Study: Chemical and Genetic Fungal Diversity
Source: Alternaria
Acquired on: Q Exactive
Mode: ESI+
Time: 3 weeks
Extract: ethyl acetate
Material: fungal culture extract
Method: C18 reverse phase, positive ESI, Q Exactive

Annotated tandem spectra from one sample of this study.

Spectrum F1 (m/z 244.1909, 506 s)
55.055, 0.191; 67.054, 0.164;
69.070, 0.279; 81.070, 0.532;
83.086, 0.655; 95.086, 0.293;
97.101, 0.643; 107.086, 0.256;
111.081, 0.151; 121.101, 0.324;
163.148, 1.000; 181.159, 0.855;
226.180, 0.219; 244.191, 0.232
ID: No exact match. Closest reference: Brassylic acid, O=C(O)CCCCCCCCCCCC(=O)O ([M+H]+ 245.1747), shifted by -0.9840 (+HN -O). That gives C13H25NO3 ([M+H]+). Probably O replaced by NH (such as acid to amide); the site is not known. The link is tentative.
Peak assignments: 55.055 = C4H7+; 67.054 = C5H7+; 69.070 = C5H9+; 81.070 = C6H9+; 83.086 = C6H11+; 95.086 = C7H11+; 97.101 = C7H13+; 107.086 = C8H11+; 111.081 = C7H11O+; 163.148 = C12H19+ loss of CH7NO3; 181.159 = C12H21O+ loss of CH5NO2; 226.180 = C13H24NO2+ loss of H2O; 244.191 = C13H26NO3+ precursor

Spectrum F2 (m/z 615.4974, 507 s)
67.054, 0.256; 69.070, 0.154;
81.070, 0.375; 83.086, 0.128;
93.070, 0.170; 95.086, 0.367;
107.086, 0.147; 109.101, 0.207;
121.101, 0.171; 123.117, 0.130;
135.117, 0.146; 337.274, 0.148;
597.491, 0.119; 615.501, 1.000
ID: Ion formula C39H67O5+; adduct and structure open. (p = 0.99).
Peak assignments: 67.054 = C5H7+; 69.070 = C5H9+; 81.070 = C6H9+; 83.086 = C6H11+; 93.070 = C7H9+; 95.086 = C7H11+; 107.086 = C8H11+; 109.101 = C8H13+; 123.117 = C9H15+; 135.117 = C10H15+; 337.274 = C21H37O3+; 615.501 = C39H67O5+ precursor

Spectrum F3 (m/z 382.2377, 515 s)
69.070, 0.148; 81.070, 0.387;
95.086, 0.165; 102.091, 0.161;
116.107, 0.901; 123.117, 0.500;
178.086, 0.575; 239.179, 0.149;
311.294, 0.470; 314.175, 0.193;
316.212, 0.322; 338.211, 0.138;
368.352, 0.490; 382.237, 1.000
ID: Ion formula C24H32NO3+; adduct and structure open. (p = 0.95).
Peak assignments: 69.070 = C5H9+; 81.070 = C6H9+; 95.086 = C7H11+; 102.091 = C5H12NO+; 116.107 = C6H14NO+; 123.117 = C9H15+; 178.086 = C10H12NO2+; 239.179 = C18H23+; 314.175 = C19H24NO3+ loss of C5H8; 338.211 = C22H28NO2+ loss of C2H4O; 382.237 = C24H32NO3+ precursor

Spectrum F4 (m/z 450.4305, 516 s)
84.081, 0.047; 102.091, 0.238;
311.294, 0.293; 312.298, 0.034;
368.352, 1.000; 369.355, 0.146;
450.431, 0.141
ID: Ion formula C29H56NO2+; adduct and structure open. (p = 0.97).
Peak assignments: 84.081 = C5H10N+; 102.091 = C5H12NO+; 311.294 = C20H39O2+; 368.352 = C23H46NO2+ loss of C6H10; 450.431 = C29H56NO2+ precursor

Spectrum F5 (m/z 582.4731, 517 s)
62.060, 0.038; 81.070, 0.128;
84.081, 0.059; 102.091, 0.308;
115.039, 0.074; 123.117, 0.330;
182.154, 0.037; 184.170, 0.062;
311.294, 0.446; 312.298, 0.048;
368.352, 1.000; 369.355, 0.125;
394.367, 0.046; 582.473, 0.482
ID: Ion formula C34H64NO6+; adduct and structure open. (p = 0.93).
Peak assignments: 81.070 = C6H9+; 84.081 = C5H10N+; 102.091 = C5H12NO+; 115.039 = C5H7O3+; 123.117 = C9H15+; 184.170 = C11H22NO+; 311.294 = C20H39O2+; 368.352 = C23H46NO2+; 394.367 = C25H48NO2+; 582.473 = C34H64NO6+ precursor
